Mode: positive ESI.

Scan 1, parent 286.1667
strong (>30%): 154.1232 [C9H16NO+] 166.1231 [C10H16NO+] 250.1449 [C14H20NO3+]
medium (5-30%): 97.0284 [C5H5O2+] 138.1285 [C9H16N+] 155.1264 167.1264 208.1345 [C12H18NO2+] 232.1346 [C14H18NO2+] 251.1487 268.1566
weak (<5%): 95.0854 98.0310 109.1019 112.1120 114.0546 119.0861 136.1119 137.0963 [C9H13O+] 139.1310 152.1076 164.1072 180.1385 196.1341 [C11H18NO2+] 204.1396 [C13H18NO+] 209.1390 222.1500 233.1388 252.1514
ID: Ion C14H24NO5+, likely [M+H]+ of C14H23NO5; structure open. (p = 0.98). Elutes at 3.3 min.

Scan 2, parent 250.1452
strong (>30%): 97.0285 [C5H5O2+] 138.1289 154.1232 [C9H16NO+] 166.1223 [C10H16NO+] 250.1437 [C14H20NO3+ (precursor)]
medium (5-30%): 95.0849 [C7H11+] 109.1012 [C8H13+] 119.0859 [C9H11+] 126.0539 [C6H8NO2+] 136.1121 [C9H14N+] 137.0957 [C9H13O+] 164.1079 [C10H14NO+] 189.0823 196.1353 204.1391 [C13H18NO+] 208.1340 [C12H18NO2+] 232.1348 233.1420
ID: Composition C14H20NO3+; not identified further. (p = 0.99). Elutes at 3.3 min.

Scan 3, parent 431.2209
strong (>30%): 123.0443 [C7H7O2+] 137.0602 [C8H9O2+] 236.1292 [C13H18NO3+] 250.1454 253.1559 267.1718
medium (5-30%): 72.0809 [C4H10N+] 138.0638 165.0551 [C9H9O3+] 179.0717 216.1251 237.1326 251.1487 254.1591 268.1738 431.2202 [C23H31N2O6+ (precursor)]
weak (<5%): 84.0809 86.0976 102.0916 110.0727 115.0386 120.0819 123.1171 124.0470 124.0760 159.0658 [C7H11O4+] 159.0911 166.0589 166.1238 173.1283 180.0750 180.1014 235.1469 238.1370 269.1786 308.1443
ID: Ion C23H31N2O6+, likely [M+H]+ of C23H30N2O6; structure open. Class: Phenols. (p = 0.99). Elutes at 3.3 min.
Possible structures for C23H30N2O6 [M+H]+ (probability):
19% COc1cc(CCC(=O)NCCCCNC(=O)CCc2ccc(O)c(O)c2)ccc1O (in silico)
4% COc1ccc(CCC(=O)NCCCCNC(=O)CCc2ccc(O)c(O)c2)cc1O (in silico)
77% not listed

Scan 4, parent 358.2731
strong (>30%): 86.0967 [C5H12N+] 199.1812 [C11H23N2O+] 205.1323
medium (5-30%): 84.0800 [C5H10N+] 124.0757 [C7H10NO+] 132.1017 [C6H14NO2+] 136.0762 [C8H10NO+] 178.1212 [C11H16NO+] 200.1843 206.1179 218.1213 227.1766 235.1454 245.1868 [C12H25N2O3+]
weak (<5%): 87.1002 106.0621 107.0506 133.0837 134.0950 [C9H12N+] 151.0729 154.1326 166.0825 166.1254 176.1073 [C11H14NO+] 180.1009 190.0946 199.1223 207.1158 246.1941 284.1279 313.1119 343.1720
ID: Ion C18H36N3O4+, likely [M+H]+ of C18H35N3O4; structure open. (p = 0.95). Elutes at 3.5 min.

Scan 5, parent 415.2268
strong (>30%): 137.0603 [C8H9O2+] 220.1344 [C13H18NO2+] 237.1616 [C18H21+] 250.1456 267.1721 [C19H23O+]
medium (5-30%): 72.0815 [C4H10N+] 107.0496 [C7H7O+] 138.0630 149.0615 179.0720 180.1049 221.1373 238.1644 251.1476 268.1752 415.2230 [C23H31N2O5+ (precursor)]
weak (<5%): 86.0941 89.1080 110.0682 120.0807 122.0395 138.0926 143.1206 150.0637 151.0753 [C9H11O2+] 154.1224 173.1297 178.0909 180.0743 189.0425 202.0876 219.1543 222.1409 238.0390 294.1396 301.1566
ID: Ion C23H31N2O5+, likely [M+H]+ of C23H30N2O5; structure open. Class: Phenols. (p = 0.97). Elutes at 3.6 min.
Possible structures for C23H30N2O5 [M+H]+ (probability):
20% COc1cc(CCC(=O)NCCCCNC(=O)CCc2ccc(O)cc2)ccc1O (in silico)
80% not listed

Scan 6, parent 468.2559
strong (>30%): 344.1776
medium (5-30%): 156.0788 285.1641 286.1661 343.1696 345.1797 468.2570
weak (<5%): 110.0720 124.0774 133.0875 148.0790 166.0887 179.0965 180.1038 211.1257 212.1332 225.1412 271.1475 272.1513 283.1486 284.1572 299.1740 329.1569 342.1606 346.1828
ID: No confident match or formula. Elutes at 3.9 min.

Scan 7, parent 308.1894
strong (>30%): 85.0290 [C4H5O2+] 147.0816 154.1234 [C9H16NO+] 165.0919 [C10H13O2+]
medium (5-30%): 123.0464 144.1039 155.1277 249.1123 [C14H17O4+] 308.1905
weak (<5%): 130.0652 166.0922 301.1597
ID: Composition C17H26NO4+; not identified further. (p = 1.00). Elutes at 3.9 min.
Possible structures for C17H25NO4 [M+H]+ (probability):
13% CC(C)c1ccc(C(=O)OC(CC(=O)[O-])C[N+](C)(C)C)cc1 (in silico)
4% CCCc1ccc(C(=O)OC(CC(=O)[O-])C[N+](C)(C)C)cc1 (in silico)
83% not listed

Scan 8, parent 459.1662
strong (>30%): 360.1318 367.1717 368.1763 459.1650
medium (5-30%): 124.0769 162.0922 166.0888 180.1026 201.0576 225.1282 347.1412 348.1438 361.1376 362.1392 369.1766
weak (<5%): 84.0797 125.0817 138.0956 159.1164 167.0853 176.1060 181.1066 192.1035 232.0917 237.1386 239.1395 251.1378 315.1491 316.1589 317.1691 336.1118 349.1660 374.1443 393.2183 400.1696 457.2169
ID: No confident match or formula. Elutes at 3.9 min.

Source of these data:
Source: Homo sapiens
Acquired on: maXis
Preparation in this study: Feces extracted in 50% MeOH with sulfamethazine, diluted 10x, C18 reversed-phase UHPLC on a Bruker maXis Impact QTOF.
Extract: 50% methanol
Material: feces
Clinical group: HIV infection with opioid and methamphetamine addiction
Treatment: no buffer
Method: C18 RP-UHPLC, Bruker maXis Impact
Dataset: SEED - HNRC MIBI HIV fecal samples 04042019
Tags: CMI, SEED, HIV, fecal, Human
